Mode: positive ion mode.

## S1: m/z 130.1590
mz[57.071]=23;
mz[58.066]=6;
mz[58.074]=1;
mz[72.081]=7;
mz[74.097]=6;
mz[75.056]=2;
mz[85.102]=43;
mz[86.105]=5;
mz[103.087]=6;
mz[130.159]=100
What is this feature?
The ion is C8H20N+. Likely class: Organonitrogen compounds. Retention 15.2 min.
Peak formulas, by exact mass: m/z 130.159 C8H20N+ (precursor); m/z 85.102 C6H13+ loss of C2H7N; m/z 74.097 C4H12N+ loss of C4H8; m/z 72.081 C4H10N+ loss of C4H10; m/z 58.066 C3H8N+ loss of C5H12; m/z 57.071 C4H9+ loss of C4H11N

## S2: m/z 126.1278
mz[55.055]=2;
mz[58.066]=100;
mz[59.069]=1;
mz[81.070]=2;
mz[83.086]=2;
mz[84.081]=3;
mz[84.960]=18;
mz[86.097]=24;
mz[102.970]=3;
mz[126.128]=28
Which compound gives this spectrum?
The ion is C8H16N+. Possibly formed in the source. Retention 15.2 min.
Peak formulas, by exact mass: m/z 126.128 C8H16N+ (precursor); m/z 86.097 C5H12N+ loss of C3H4; m/z 58.066 C3H8N+ loss of C5H8

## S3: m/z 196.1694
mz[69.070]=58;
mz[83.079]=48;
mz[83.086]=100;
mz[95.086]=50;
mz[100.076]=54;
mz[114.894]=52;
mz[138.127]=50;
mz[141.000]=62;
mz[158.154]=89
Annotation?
The ion is C12H22NO+. Retention 15.2 min.
Peak formulas, by exact mass: m/z 158.154 C9H20NO+ loss of C3H2; m/z 138.127 C9H16N+ loss of C3H6O; m/z 100.076 C5H10NO+ loss of C7H12; m/z 95.086 C7H11+; m/z 83.086 C6H11+; m/z 69.070 C5H9+

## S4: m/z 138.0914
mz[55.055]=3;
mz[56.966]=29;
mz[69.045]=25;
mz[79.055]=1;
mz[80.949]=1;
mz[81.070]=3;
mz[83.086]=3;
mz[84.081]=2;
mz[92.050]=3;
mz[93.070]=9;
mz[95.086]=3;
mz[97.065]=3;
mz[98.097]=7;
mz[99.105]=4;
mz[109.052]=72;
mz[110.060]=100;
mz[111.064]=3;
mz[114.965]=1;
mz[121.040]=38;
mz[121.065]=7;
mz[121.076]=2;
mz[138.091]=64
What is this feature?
Likely formula C8H11NO ([M+H]+, ion C8H12NO+). Retention 15.2 min.
Peak formulas, by exact mass: m/z 138.091 C8H12NO+ (precursor); m/z 121.065 C8H9O+ loss of NH3; m/z 110.060 C6H8NO+ loss of C2H4; m/z 109.052 C6H7NO+•; m/z 93.070 C7H9+ loss of CH3NO
Chance of each structure for C8H11NO [M+H]+: 4-(ethylamino)phenol, CCNc1ccc(O)cc1, p=0.15; something else, p=0.85

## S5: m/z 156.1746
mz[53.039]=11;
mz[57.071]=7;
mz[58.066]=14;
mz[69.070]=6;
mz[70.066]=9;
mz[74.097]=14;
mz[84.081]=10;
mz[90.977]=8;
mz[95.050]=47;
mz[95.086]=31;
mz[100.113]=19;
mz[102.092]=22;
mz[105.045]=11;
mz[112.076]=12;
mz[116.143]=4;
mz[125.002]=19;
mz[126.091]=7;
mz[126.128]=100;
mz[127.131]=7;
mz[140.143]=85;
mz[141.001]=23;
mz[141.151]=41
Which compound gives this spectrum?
The ion is C10H22N+. Retention 15.2 min.
Peak formulas, by exact mass: m/z 140.143 C9H18N+ loss of CH4; m/z 126.128 C8H16N+ loss of C2H6; m/z 116.143 C7H18N+ loss of C3H4; m/z 100.113 C6H14N+ loss of C4H8; m/z 84.081 C5H10N+ loss of C5H12; m/z 74.097 C4H12N+ loss of C6H10; m/z 70.066 C4H8N+ loss of C6H14; m/z 69.070 C5H9+ loss of C5H13N; m/z 58.066 C3H8N+ loss of C7H14; m/z 57.071 C4H9+ loss of C6H13N; m/z 53.039 C4H5+

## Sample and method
Source given for the study: Water
Method: in-house method, reversed-phase LC-HRMS
Material: drinking water passive sampler extract
